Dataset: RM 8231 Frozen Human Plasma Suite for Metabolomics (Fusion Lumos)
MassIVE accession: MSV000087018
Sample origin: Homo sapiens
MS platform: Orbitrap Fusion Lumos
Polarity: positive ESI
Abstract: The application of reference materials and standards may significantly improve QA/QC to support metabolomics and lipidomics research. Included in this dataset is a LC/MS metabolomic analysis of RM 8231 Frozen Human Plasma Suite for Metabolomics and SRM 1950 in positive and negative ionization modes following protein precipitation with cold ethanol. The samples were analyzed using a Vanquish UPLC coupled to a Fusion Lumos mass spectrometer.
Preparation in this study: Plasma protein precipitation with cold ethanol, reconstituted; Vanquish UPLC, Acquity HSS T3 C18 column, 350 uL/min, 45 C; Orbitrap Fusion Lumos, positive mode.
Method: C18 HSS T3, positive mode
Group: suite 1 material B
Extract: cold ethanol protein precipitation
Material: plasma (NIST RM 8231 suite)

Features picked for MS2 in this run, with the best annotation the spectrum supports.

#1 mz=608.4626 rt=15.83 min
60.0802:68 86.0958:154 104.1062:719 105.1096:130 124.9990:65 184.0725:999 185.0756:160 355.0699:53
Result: Lipid: LPC 24:0 (C32H66NO7P, [M+H]+).
Peak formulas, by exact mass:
m/z 60.0802 C3H10N+
m/z 86.0958 C5H12N+
m/z 104.1062 C5H14NO+
m/z 124.9990 C2H6O4P+
m/z 184.0725 C5H15NO4P+

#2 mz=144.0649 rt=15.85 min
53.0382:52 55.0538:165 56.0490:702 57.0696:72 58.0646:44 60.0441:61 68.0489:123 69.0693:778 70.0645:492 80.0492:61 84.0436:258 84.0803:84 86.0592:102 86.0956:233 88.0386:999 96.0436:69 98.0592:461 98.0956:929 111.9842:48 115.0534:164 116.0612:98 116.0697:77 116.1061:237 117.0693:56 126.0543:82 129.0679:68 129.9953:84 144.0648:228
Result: Composition C6H10NO3+; not identified further. Estimated probability 0.98.
Peak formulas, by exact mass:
m/z 53.0382 C4H5+ (C2H5NO3 lost)
m/z 55.0538 C4H7+ (C2H3NO3 lost)
m/z 56.0490 C3H6N+ (C3H4O3 lost)
m/z 57.0696 C4H9+ (C2HNO3 lost)
m/z 58.0646 C3H8N+ (C3H2O3 lost)
m/z 60.0441 C2H6NO+ (C4H4O2 lost)
m/z 68.0489 C4H6N+ (C2H4O3 lost)
m/z 69.0693 C5H9+ (CHNO3 lost)
m/z 70.0645 C4H8N+ (C2H2O3 lost)
m/z 80.0492 C5H6N+ (CH2O2 + H2O lost)
m/z 84.0436 C4H6NO+ (C2H4O2 lost)
m/z 86.0592 C4H8NO+ (C2H2O2 lost)
m/z 88.0386 C3H6NO2+ (C3H4O lost)
m/z 96.0436 C5H6NO+ (CH4O2 lost)
m/z 98.0592 C5H8NO+ (CH2O2 lost)
m/z 116.0697 C5H10NO2+ (CO lost)
m/z 126.0543 C6H8NO2+ (H2O lost)
m/z 144.0648 C6H10NO3+ precursor

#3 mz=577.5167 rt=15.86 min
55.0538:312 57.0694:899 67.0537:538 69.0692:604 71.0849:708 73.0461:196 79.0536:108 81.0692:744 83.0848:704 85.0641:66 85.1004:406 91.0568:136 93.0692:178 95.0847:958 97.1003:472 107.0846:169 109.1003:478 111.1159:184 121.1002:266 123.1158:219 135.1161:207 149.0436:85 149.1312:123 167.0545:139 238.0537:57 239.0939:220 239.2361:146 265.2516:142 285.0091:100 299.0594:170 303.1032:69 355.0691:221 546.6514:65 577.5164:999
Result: Ion formula probably C37H69O4+.
Peak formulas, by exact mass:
m/z 55.0538 C4H7+
m/z 57.0694 C4H9+
m/z 67.0537 C5H7+
m/z 69.0692 C5H9+
m/z 71.0849 C5H11+
m/z 79.0536 C6H7+
m/z 81.0692 C6H9+
m/z 83.0848 C6H11+
m/z 85.0641 C5H9O+
m/z 85.1004 C6H13+
m/z 93.0692 C7H9+
m/z 95.0847 C7H11+
m/z 97.1003 C7H13+
m/z 107.0846 C8H11+
m/z 109.1003 C8H13+
m/z 111.1159 C8H15+
m/z 121.1002 C9H13+
m/z 123.1158 C9H15+
m/z 135.1161 C10H15+
m/z 149.1312 C11H17+
m/z 239.2361 C16H31O+
m/z 265.2516 C18H33O+
m/z 577.5164 C37H69O4+ precursor
